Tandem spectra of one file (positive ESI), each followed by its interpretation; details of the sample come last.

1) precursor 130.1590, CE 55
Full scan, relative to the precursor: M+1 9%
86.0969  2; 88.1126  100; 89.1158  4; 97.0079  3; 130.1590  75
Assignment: Ion formula C8H20N+; adduct and structure open. Class: Organonitrogen compounds. Retention time: 246 s.
Assigned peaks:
m/z 88.1126 C5H14N+ (C3H6 lost)
m/z 130.1590 C8H20N+ (precursor)

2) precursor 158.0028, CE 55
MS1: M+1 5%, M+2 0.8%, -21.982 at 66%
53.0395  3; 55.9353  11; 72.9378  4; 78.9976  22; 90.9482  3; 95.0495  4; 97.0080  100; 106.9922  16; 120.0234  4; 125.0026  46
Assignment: No confident match or formula. Retention time: 242 s.

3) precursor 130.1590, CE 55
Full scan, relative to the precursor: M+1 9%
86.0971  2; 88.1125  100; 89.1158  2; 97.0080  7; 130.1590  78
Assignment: Ion formula C8H20N+; adduct and structure open. Class: Organonitrogen compounds. Retention time: 217 s.
Assigned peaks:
m/z 88.1125 C5H14N+ (C3H6 lost)
m/z 130.1590 C8H20N+ (precursor)

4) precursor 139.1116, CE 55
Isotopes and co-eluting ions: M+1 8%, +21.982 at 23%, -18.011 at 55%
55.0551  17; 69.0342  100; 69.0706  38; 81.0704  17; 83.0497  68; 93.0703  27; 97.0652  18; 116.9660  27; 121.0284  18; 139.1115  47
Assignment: C9H15O+; most likely C9H14O as [M+H]+. No structure assigned. Retention time: 201 s.
Assigned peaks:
m/z 55.0551 C4H7+ (C5H8O lost)
m/z 69.0342 C4H5O+ (C5H10 lost)
m/z 69.0706 C5H9+ (C4H6O lost)
m/z 81.0704 C6H9+ (C3H6O lost)
m/z 83.0497 C5H7O+ (C4H8 lost)
m/z 93.0703 C7H9+ (C2H6O lost)
m/z 97.0652 C6H9O+ (C3H6 lost)
m/z 139.1115 C9H15O+ (precursor)
Structure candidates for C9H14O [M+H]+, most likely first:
3,6-dimethylhept-5-en-1-yn-3-ol, C#CC(C)(O)CC=C(C)C (5%)
Isophorone, CC1=CC(=O)CC(C)(C)C1 (5%)
other (90%)

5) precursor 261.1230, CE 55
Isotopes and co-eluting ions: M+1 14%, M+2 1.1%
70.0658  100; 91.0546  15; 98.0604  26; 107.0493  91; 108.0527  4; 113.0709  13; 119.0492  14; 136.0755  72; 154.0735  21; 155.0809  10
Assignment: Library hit: cyclo(tyrosyl-prolyl); C14H16N2O3; [M+H]+; O=C1C(Cc2ccc(O)cc2)N=C(O)C2CCCN12. Belongs to Carboxylic acids and derivatives. Retention time: 172 s.
Assigned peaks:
m/z 70.0658 C4H8N+ pyrrolinium (proline/pyrrolidine immonium)
m/z 91.0546 C7H7+ benzyl/tropylium
m/z 98.0604 C5H8NO+
m/z 107.0493 C7H7O+ hydroxybenzyl
m/z 113.0709 C5H9N2O+
m/z 119.0492 C8H7O+
m/z 136.0755 C8H10NO+ tyrosine immonium
m/z 154.0735 C7H10N2O2+•
m/z 155.0809 C7H11N2O2+ (*C1N=C(O)C2CCCN2C1=O)

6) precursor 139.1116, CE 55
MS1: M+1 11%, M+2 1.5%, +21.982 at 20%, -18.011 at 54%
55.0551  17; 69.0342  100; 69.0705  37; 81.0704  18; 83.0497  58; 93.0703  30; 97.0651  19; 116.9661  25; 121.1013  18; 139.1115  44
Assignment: C9H15O+; most likely C9H14O as [M+H]+. No structure assigned. Retention time: 212 s.
Assigned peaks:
m/z 55.0551 C4H7+ (C5H8O lost)
m/z 69.0342 C4H5O+ (C5H10 lost)
m/z 69.0705 C5H9+ (C4H6O lost)
m/z 81.0704 C6H9+ (C3H6O lost)
m/z 83.0497 C5H7O+ (C4H8 lost)
m/z 93.0703 C7H9+ (C2H6O lost)
m/z 97.0651 C6H9O+ (C3H6 lost)
m/z 121.1013 C9H13+ (H2O lost)
m/z 139.1115 C9H15O+ (precursor)
Structure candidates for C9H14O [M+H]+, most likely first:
3,6-dimethylhept-5-en-1-yn-3-ol, C#CC(C)(O)CC=C(C)C (5%)
Isophorone, CC1=CC(=O)CC(C)(C)C1 (5%)
other (90%)

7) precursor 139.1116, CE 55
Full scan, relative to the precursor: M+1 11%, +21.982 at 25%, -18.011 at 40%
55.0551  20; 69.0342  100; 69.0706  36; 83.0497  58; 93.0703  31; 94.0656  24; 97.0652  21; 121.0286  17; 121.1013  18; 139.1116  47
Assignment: C9H15O+; most likely C9H14O as [M+H]+. No structure assigned. Retention time: 248 s.
Assigned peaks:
m/z 55.0551 C4H7+ (C5H8O lost)
m/z 69.0342 C4H5O+ (C5H10 lost)
m/z 69.0706 C5H9+ (C4H6O lost)
m/z 83.0497 C5H7O+ (C4H8 lost)
m/z 93.0703 C7H9+ (C2H6O lost)
m/z 97.0652 C6H9O+ (C3H6 lost)
m/z 121.1013 C9H13+ (H2O lost)
m/z 139.1116 C9H15O+ (precursor)
Structure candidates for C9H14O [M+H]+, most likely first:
3,6-dimethylhept-5-en-1-yn-3-ol, C#CC(C)(O)CC=C(C)C (5%)
Isophorone, CC1=CC(=O)CC(C)(C)C1 (5%)
other (90%)

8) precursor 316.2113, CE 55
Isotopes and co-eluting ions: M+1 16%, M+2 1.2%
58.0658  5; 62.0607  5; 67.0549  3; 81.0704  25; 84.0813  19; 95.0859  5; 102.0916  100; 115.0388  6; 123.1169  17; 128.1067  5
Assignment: C16H30NO5+; most likely C16H29NO5 as [M+H]+. No structure assigned. Retention time: 184 s.
Assigned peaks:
m/z 58.0658 C3H8N+
m/z 62.0607 C2H8NO+
m/z 81.0704 C6H9+
m/z 84.0813 C5H10N+
m/z 95.0859 C7H11+
m/z 102.0916 C5H12NO+
m/z 115.0388 C5H7O3+
m/z 123.1169 C9H15+
m/z 128.1067 C7H14NO+

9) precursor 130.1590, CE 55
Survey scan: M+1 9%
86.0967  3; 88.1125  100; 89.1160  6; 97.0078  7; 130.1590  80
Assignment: Ion formula C8H20N+; adduct and structure open. Retention time: 208 s.
Assigned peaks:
m/z 88.1125 C5H14N+ (C3H6 lost)
m/z 130.1590 C8H20N+ (precursor)

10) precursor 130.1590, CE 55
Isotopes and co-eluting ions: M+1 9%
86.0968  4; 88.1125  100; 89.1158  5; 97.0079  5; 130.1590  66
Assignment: Ion formula C8H20N+; adduct and structure open. Class: Organonitrogen compounds. Retention time: 236 s.
Assigned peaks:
m/z 88.1125 C5H14N+ (C3H6 lost)
m/z 130.1590 C8H20N+ (precursor)

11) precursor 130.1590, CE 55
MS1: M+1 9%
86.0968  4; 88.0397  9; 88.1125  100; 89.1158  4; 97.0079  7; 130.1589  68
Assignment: Ion formula C8H20N+; adduct and structure open. Class: Organonitrogen compounds. Retention time: 188 s.
Assigned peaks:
m/z 86.0968 C5H12N+ (C3H8 lost)
m/z 88.1125 C5H14N+ (C3H6 lost)
m/z 130.1589 C8H20N+ (precursor)

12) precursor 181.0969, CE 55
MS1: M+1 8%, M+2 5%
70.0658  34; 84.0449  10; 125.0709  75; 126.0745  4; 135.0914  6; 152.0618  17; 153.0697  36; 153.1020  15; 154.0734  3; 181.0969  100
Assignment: Ion formula C9H13N2O2+; adduct and structure open. Possibly formed in the source. Retention time: 206 s.
Assigned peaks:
m/z 70.0658 C4H8N+
m/z 84.0449 C4H6NO+ (C5H7NO lost)
m/z 125.0709 C6H9N2O+ (C3H4O lost)
m/z 135.0914 C8H11N2+ (CH2O2 lost)
m/z 153.1020 C8H13N2O+ (CO lost)
m/z 181.0969 C9H13N2O2+ (precursor)

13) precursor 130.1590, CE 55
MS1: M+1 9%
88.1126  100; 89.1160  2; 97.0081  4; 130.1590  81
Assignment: Ion formula C8H20N+; adduct and structure open. Class: Organonitrogen compounds. Retention time: 275 s.
Assigned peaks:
m/z 88.1126 C5H14N+ (C3H6 lost)
m/z 130.1590 C8H20N+ (precursor)

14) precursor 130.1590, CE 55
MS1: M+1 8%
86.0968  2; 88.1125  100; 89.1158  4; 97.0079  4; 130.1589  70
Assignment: Ion formula C8H20N+; adduct and structure open. Class: Organonitrogen compounds. Retention time: 198 s.
Assigned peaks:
m/z 88.1125 C5H14N+ (C3H6 lost)
m/z 130.1589 C8H20N+ (precursor)

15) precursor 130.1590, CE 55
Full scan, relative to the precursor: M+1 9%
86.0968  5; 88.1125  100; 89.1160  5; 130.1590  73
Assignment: Ion formula C8H20N+; adduct and structure open. Class: Organonitrogen compounds. Retention time: 294 s.
Assigned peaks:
m/z 86.0968 C5H12N+ (C3H8 lost)
m/z 88.1125 C5H14N+ (C3H6 lost)
m/z 130.1590 C8H20N+ (precursor)

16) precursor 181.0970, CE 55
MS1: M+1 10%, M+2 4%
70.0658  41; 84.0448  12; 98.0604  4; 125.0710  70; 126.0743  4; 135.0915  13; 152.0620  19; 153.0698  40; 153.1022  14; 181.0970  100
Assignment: Ion formula C9H13N2O2+; adduct and structure open. Retention time: 216 s.
Assigned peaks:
m/z 70.0658 C4H8N+
m/z 84.0448 C4H6NO+ (C5H7NO lost)
m/z 98.0604 C5H8NO+ (C4H5NO lost)
m/z 125.0710 C6H9N2O+ (C3H4O lost)
m/z 135.0915 C8H11N2+ (CH2O2 lost)
m/z 153.1022 C8H13N2O+ (CO lost)
m/z 181.0970 C9H13N2O2+ (precursor)

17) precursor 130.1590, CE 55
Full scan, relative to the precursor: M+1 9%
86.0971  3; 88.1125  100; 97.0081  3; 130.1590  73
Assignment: Ion formula C8H20N+; adduct and structure open. Class: Organonitrogen compounds. Retention time: 265 s.
Assigned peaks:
m/z 88.1125 C5H14N+ (C3H6 lost)
m/z 130.1590 C8H20N+ (precursor)

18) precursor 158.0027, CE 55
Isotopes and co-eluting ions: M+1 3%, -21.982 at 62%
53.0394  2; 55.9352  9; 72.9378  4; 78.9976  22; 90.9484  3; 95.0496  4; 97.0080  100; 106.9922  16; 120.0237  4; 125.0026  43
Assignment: Unknown. Retention time: 268 s.

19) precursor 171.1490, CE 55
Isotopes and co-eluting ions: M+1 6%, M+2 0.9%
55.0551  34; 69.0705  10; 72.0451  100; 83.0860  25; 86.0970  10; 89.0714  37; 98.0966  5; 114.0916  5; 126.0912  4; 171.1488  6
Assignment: C9H19N2O+; most likely C9H18N2O as [M+H]+. No structure assigned. Retention time: 166 s.
Assigned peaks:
m/z 55.0551 C4H7+
m/z 69.0705 C5H9+
m/z 72.0451 C3H6NO+ (C6H13N lost)
m/z 83.0860 C6H11+ (C3H8N2O lost)
m/z 86.0970 C5H12N+ (C4H7NO lost)
m/z 89.0714 C3H9N2O+ (C6H10 lost)
m/z 98.0966 C6H12N+ (C3H7NO lost)
m/z 114.0916 C6H12NO+ (C3H7N lost)
m/z 171.1488 C9H19N2O+ (precursor)
Structure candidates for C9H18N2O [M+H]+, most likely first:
3-Cyclohexyl-1,1-dimethylurea, CN(C)C(=O)NC1CCCCC1 (25%)
other (75%)

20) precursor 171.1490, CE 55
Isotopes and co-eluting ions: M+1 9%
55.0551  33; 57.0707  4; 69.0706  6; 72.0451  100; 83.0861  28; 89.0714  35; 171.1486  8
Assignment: C9H19N2O+; most likely C9H18N2O as [M+H]+. No structure assigned. Retention time: 244 s.
Assigned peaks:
m/z 55.0551 C4H7+
m/z 57.0707 C4H9+
m/z 69.0706 C5H9+
m/z 72.0451 C3H6NO+ (C6H13N lost)
m/z 83.0861 C6H11+ (C3H8N2O lost)
m/z 89.0714 C3H9N2O+ (C6H10 lost)
m/z 171.1486 C9H19N2O+ (precursor)
Structure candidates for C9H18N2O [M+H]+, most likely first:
3-Cyclohexyl-1,1-dimethylurea, CN(C)C(=O)NC1CCCCC1 (25%)
other (75%)

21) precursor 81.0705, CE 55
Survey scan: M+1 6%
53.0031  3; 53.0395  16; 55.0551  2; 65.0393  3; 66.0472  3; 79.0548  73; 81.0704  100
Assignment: Unknown. Retention time: 241 s.

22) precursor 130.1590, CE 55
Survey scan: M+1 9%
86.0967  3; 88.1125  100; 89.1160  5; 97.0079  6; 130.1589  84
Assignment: Ion formula C8H20N+; adduct and structure open. Class: Organonitrogen compounds. Retention time: 169 s.
Assigned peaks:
m/z 88.1125 C5H14N+ (C3H6 lost)
m/z 130.1589 C8H20N+ (precursor)

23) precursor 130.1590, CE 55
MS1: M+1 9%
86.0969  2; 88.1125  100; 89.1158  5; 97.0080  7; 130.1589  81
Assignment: Ion formula C8H20N+; adduct and structure open. Class: Organonitrogen compounds. Retention time: 227 s.
Assigned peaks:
m/z 88.1125 C5H14N+ (C3H6 lost)
m/z 130.1589 C8H20N+ (precursor)

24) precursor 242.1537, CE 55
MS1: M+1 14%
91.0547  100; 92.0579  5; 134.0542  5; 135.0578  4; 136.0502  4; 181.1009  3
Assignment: Ion formula C16H20NO+; adduct and structure open. Class: Benzene and substituted derivatives. Retention time: 263 s.
Assigned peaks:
m/z 91.0547 C7H7+

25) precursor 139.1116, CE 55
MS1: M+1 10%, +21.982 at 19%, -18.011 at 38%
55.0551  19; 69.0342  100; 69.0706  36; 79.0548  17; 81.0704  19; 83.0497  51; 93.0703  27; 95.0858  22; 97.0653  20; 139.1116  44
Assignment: C9H15O+; most likely C9H14O as [M+H]+. No structure assigned. Retention time: 290 s.
Assigned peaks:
m/z 55.0551 C4H7+ (C5H8O lost)
m/z 69.0342 C4H5O+ (C5H10 lost)
m/z 69.0706 C5H9+ (C4H6O lost)
m/z 79.0548 C6H7+ (C3H8O lost)
m/z 81.0704 C6H9+ (C3H6O lost)
m/z 83.0497 C5H7O+ (C4H8 lost)
m/z 93.0703 C7H9+ (C2H6O lost)
m/z 95.0858 C7H11+ (C2H4O lost)
m/z 97.0653 C6H9O+ (C3H6 lost)
m/z 139.1116 C9H15O+ (precursor)
Structure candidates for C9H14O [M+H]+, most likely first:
3,6-dimethylhept-5-en-1-yn-3-ol, C#CC(C)(O)CC=C(C)C (5%)
Isophorone, CC1=CC(=O)CC(C)(C)C1 (5%)
other (90%)

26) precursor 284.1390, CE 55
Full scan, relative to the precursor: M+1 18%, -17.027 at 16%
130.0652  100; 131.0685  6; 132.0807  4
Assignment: Putatively cyclo(L-Trp-L-Pro) (C16H17N3O2, [M+H]+): O=C1NC(Cc2c[nH]c3ccccc23)C(=O)N2CCCC12 Regioisomers cannot be ruled out by MS2. Retention time: 268 s.
Assigned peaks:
m/z 130.0652 C9H8N+ indolylmethyl (quinolinium)
m/z 132.0807 C9H10N+ (*Cc1c[nH]c2ccccc12)

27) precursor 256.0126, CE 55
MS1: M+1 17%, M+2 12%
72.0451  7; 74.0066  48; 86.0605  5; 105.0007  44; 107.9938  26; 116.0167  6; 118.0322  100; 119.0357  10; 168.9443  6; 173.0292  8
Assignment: No annotation. Retention time: 281 s.

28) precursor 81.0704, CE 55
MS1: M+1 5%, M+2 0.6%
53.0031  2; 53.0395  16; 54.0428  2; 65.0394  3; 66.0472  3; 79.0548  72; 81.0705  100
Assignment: Not annotated. Retention time: 252 s.

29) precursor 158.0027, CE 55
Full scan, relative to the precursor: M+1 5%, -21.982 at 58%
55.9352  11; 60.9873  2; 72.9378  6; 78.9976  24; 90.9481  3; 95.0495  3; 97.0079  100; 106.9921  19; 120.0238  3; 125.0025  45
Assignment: No confident match or formula. Retention time: 232 s.

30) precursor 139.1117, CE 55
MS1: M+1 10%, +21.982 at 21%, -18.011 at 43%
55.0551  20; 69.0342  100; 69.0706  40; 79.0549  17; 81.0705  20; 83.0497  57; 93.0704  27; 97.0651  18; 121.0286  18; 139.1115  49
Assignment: C9H15O+; most likely C9H14O as [M+H]+. No structure assigned. Retention time: 273 s.
Assigned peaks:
m/z 55.0551 C4H7+ (C5H8O lost)
m/z 69.0342 C4H5O+ (C5H10 lost)
m/z 69.0706 C5H9+ (C4H6O lost)
m/z 79.0549 C6H7+ (C3H8O lost)
m/z 81.0705 C6H9+ (C3H6O lost)
m/z 83.0497 C5H7O+ (C4H8 lost)
m/z 93.0704 C7H9+ (C2H6O lost)
m/z 97.0651 C6H9O+ (C3H6 lost)
m/z 139.1115 C9H15O+ (precursor)
Structure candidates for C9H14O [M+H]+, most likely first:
3,6-dimethylhept-5-en-1-yn-3-ol, C#CC(C)(O)CC=C(C)C (5%)
Isophorone, CC1=CC(=O)CC(C)(C)C1 (5%)
other (90%)

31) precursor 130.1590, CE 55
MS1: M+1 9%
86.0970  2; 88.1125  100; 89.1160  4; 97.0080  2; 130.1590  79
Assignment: Ion formula C8H20N+; adduct and structure open. Class: Organonitrogen compounds. Retention time: 256 s.
Assigned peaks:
m/z 88.1125 C5H14N+ (C3H6 lost)
m/z 130.1590 C8H20N+ (precursor)

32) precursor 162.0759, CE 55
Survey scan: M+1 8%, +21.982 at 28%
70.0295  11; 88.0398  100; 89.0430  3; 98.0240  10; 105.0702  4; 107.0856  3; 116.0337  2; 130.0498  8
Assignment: C6H12NO4+; most likely C6H11NO4 as [M+H]+. No structure assigned. Retention time: 186 s.
Assigned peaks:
m/z 70.0295 C3H4NO+ (C3H8O3 lost)
m/z 88.0398 C3H6NO2+ (C3H6O2 lost)
m/z 98.0240 C4H4NO2+ (C2H8O2 lost)
m/z 130.0498 C5H8NO3+ (CH4O lost)
Structure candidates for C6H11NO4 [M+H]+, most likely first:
methyl 3-(methoxycarbonylamino)propanoate, COC(=O)CCNC(=O)OC (44%)
other (56%)

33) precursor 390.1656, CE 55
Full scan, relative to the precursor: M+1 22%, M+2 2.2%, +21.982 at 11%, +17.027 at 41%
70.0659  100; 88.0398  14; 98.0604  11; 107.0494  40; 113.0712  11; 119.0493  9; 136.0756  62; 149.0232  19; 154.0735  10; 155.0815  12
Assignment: C19H24N3O6+; most likely C19H23N3O6 as [M+H]+. No structure assigned. Retention time: 274 s.
Assigned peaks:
m/z 70.0659 C4H8N+
m/z 88.0398 C3H6NO2+
m/z 98.0604 C5H8NO+
m/z 107.0494 C7H7O+
m/z 113.0712 C5H9N2O+
m/z 119.0493 C8H7O+
m/z 136.0756 C8H10NO+
m/z 149.0232 C8H5O3+
m/z 154.0735 C7H10N2O2+•
m/z 155.0815 C7H11N2O2+

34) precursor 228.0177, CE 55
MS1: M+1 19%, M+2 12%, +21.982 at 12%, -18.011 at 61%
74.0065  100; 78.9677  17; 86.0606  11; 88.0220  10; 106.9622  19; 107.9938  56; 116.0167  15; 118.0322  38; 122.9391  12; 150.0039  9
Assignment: No confident match or formula. Retention time: 245 s.

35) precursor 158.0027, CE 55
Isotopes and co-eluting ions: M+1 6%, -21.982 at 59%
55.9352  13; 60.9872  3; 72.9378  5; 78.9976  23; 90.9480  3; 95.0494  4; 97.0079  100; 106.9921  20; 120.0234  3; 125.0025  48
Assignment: No confident match or formula. Retention time: 194 s.

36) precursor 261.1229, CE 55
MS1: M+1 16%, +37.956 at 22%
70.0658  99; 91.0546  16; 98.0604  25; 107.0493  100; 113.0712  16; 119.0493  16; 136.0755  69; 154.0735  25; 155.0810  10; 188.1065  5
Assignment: Level 2: cyclo(tyrosyl-prolyl) | C14H16N2O3 | [M+H]+ | O=C1C(Cc2ccc(O)cc2)N=C(O)C2CCCN12. Retention time: 182 s.
Assigned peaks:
m/z 70.0658 C4H8N+ pyrrolinium (proline/pyrrolidine immonium)
m/z 91.0546 C7H7+ benzyl/tropylium
m/z 98.0604 C5H8NO+
m/z 107.0493 C7H7O+ hydroxybenzyl
m/z 113.0712 C5H9N2O+
m/z 119.0493 C8H7O+
m/z 136.0755 C8H10NO+ tyrosine immonium
m/z 154.0735 C7H10N2O2+•
m/z 155.0810 C7H11N2O2+ (*C1N=C(O)C2CCCN2C1=O)
m/z 188.1065 C12H14NO+ (C2H3NO2 lost)

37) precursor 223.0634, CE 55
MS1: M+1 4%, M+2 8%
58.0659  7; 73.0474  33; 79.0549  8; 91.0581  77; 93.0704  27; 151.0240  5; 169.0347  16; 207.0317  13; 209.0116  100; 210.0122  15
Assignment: Unassigned. Retention time: 216 s.

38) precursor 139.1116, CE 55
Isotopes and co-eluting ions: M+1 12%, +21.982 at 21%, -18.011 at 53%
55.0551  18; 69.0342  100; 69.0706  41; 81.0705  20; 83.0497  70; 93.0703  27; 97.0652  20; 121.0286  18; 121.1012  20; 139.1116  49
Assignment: C9H15O+; most likely C9H14O as [M+H]+. No structure assigned. Retention time: 238 s.
Assigned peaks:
m/z 55.0551 C4H7+ (C5H8O lost)
m/z 69.0342 C4H5O+ (C5H10 lost)
m/z 69.0706 C5H9+ (C4H6O lost)
m/z 81.0705 C6H9+ (C3H6O lost)
m/z 83.0497 C5H7O+ (C4H8 lost)
m/z 93.0703 C7H9+ (C2H6O lost)
m/z 97.0652 C6H9O+ (C3H6 lost)
m/z 121.1012 C9H13+ (H2O lost)
m/z 139.1116 C9H15O+ (precursor)
Structure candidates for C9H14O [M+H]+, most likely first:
3,6-dimethylhept-5-en-1-yn-3-ol, C#CC(C)(O)CC=C(C)C (5%)
Isophorone, CC1=CC(=O)CC(C)(C)C1 (5%)
other (90%)

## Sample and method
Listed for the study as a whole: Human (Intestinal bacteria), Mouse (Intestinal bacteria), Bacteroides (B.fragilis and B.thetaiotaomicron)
Acquired on: Thermo Q-Exactive HF
Study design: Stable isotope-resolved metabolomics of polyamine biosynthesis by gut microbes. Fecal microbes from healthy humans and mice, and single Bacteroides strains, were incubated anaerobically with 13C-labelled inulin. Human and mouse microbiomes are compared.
Treatment: 13C-labelled inulin tracer
Material: culture medium supernatant
Method: Fmoc-derivatization-LC-HRMS
Time: 24 h
Data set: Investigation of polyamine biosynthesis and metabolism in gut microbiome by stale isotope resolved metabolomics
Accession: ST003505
